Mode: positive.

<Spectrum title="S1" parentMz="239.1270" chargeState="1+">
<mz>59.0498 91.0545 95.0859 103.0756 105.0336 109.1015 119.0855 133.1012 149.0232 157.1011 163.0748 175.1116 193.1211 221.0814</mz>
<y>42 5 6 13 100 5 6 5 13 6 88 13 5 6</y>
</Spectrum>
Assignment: C13H19O4+; most likely C13H18O4 as [M+H]+. No structure assigned. Estimated probability 0.96. Retention 457 s.
Possible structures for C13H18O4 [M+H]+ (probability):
  2-[2-(2-methoxyethoxy)ethoxy]-1-phenylethanone, COCCOCCOCC(=O)c1ccccc1, p=14%
  1-(2-hydroxypropoxy)propan-2-yl benzoate, CC(O)COCC(C)OC(=O)c1ccccc1, p=9%
  other, p=77%
Peaks:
  175.1116 C12H15O+ (loss of CH2O2 + H2O)
  163.0748 C10H11O2+ (loss of C3H8O2)
  157.1011 C12H13+ (loss of CH6O4)
  133.1012 C10H13+
  119.0855 C9H11+
  109.1015 C8H13+
  105.0336 C7H5O+
  103.0756 C5H11O2+
  95.0859 C7H11+
  91.0545 C7H7+
  59.0498 C3H7O+

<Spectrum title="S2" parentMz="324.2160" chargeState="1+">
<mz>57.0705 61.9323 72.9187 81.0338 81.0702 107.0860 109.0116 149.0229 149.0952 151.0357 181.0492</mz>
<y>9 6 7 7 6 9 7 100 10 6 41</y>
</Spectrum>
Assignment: Composition C18H30NO4+; not identified further. Estimated probability 0.98. Retention 458 s.
Possible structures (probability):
  CCCCCCCC(C)NC(Cc1ccc(O)c(O)c1)C(=O)O as [M+H]+, p=16%
  Dipentyl phthalate, CCCCCOC(=O)c1ccccc1C(=O)OCCCCC as [M+NH4]+, p=6%
  other, p=78%
Peaks:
  181.0492 C9H9O4+
  149.0952 C10H13O+
  149.0229 C8H5O3+
  107.0860 C8H11+
  81.0702 C6H9+
  81.0338 C5H5O+
  57.0705 C4H9+

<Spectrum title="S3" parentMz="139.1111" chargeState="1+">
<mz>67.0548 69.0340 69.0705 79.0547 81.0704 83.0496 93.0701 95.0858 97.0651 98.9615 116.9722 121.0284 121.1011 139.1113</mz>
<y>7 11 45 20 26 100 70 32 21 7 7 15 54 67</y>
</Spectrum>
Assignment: Composition C9H15O+; not identified further. Estimated probability 1.00. Retention 459 s.
Peaks:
  139.1113 C9H15O+ precursor
  121.1011 C9H13+ (loss of H2O)
  97.0651 C6H9O+ (loss of C3H6)
  95.0858 C7H11+ (loss of C2H4O)
  93.0701 C7H9+ (loss of C2H6O)
  83.0496 C5H7O+ (loss of C4H8)
  81.0704 C6H9+ (loss of C3H6O)
  79.0547 C6H7+ (loss of C3H8O)
  69.0705 C5H9+ (loss of C4H6O)
  69.0340 C4H5O+ (loss of C5H10)
  67.0548 C5H7+ (loss of C4H8O)

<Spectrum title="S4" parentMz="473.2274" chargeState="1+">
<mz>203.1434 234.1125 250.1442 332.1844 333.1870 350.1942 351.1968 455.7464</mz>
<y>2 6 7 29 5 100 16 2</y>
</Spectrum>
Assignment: Not annotated. Retention 459 s.

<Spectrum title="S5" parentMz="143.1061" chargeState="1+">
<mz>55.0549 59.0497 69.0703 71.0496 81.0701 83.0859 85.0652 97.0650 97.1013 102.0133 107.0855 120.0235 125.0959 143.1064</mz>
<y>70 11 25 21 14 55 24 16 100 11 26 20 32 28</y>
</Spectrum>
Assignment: C8H15O2+; most likely C8H14O2 as [M+H]+. No structure assigned. Estimated probability 0.81. Retention 462 s.
Peaks:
  143.1064 C8H15O2+ precursor
  125.0959 C8H13O+ (loss of H2O)
  107.0855 C8H11+ (loss of 2 H2O)
  97.1013 C7H13+ (loss of CH2O2)
  97.0650 C6H9O+ (loss of C2H6O)
  85.0652 C5H9O+ (loss of C3H6O)
  83.0859 C6H11+ (loss of C2H4O2)
  81.0701 C6H9+ (loss of C2H6O2)
  71.0496 C4H7O+ (loss of C4H8O)
  69.0703 C5H9+ (loss of C3H6O2)
  59.0497 C3H7O+ (loss of C5H8O)
  55.0549 C4H7+ (loss of C4H8O2)

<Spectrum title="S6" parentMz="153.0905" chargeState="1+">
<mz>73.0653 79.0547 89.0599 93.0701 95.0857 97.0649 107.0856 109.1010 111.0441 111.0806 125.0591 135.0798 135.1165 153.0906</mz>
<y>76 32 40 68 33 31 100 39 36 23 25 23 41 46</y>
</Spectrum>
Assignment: Composition C9H13O2+; not identified further. Estimated probability 1.00. Retention 462 s.
Peaks:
  153.0906 C9H13O2+ precursor
  135.0798 C9H11O+ (loss of H2O)
  125.0591 C7H9O2+ (loss of C2H4)
  111.0806 C7H11O+ (loss of C2H2O)
  111.0441 C6H7O2+ (loss of C3H6)
  109.1010 C8H13+ (loss of CO2)
  107.0856 C8H11+ (loss of CH2O2)
  97.0649 C6H9O+ (loss of C3H4O)
  95.0857 C7H11+ (loss of C2H2O2)
  93.0701 C7H9+ (loss of C2H4O2)
  79.0547 C6H7+ (loss of C3H6O2)
  73.0653 C4H9O+ (loss of C5H4O)

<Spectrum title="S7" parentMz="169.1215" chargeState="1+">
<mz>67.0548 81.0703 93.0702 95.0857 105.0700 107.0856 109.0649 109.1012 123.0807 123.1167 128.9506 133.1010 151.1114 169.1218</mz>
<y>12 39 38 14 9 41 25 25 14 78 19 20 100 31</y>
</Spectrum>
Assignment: C10H17O2+; most likely C10H16O2 as [M+H]+. No structure assigned. Estimated probability 0.95. Retention 465 s.
Peaks:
  169.1218 C10H17O2+ precursor
  151.1114 C10H15O+ (loss of H2O)
  133.1010 C10H13+ (loss of 2 H2O)
  123.1167 C9H15+ (loss of CH2O2)
  123.0807 C8H11O+ (loss of C2H6O)
  109.1012 C8H13+ (loss of C2H4O2)
  109.0649 C7H9O+ (loss of C3H8O)
  107.0856 C8H11+ (loss of C2H6O2)
  105.0700 C8H9+ (loss of C2H8O2)
  95.0857 C7H11+ (loss of C3H6O2)
  93.0702 C7H9+ (loss of C3H8O2)
  81.0703 C6H9+ (loss of C4H8O2)
  67.0548 C5H7+

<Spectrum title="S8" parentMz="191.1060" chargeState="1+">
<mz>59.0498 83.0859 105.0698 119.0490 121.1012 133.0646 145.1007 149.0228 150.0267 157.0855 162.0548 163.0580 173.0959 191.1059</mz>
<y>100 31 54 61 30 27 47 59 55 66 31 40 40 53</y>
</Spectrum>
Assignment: Composition C12H15O2+; not identified further. Estimated probability 0.98. Retention 466 s.
Peaks:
  191.1059 C12H15O2+ precursor
  173.0959 C12H13O+ (loss of H2O)
  145.1007 C11H13+ (loss of CH2O2)
  133.0646 C9H9O+ (loss of C3H6O)
  121.1012 C9H13+ (loss of C3H2O2)
  119.0490 C8H7O+ (loss of C4H8O)
  105.0698 C8H9+ (loss of C4H6O2)
  83.0859 C6H11+
  59.0498 C3H7O+

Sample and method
The study covers: Bacteria, Fungi
Mass spectrometer: Q Exactive Plus
Setting: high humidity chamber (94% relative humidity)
Material: building material coupon swab
Study: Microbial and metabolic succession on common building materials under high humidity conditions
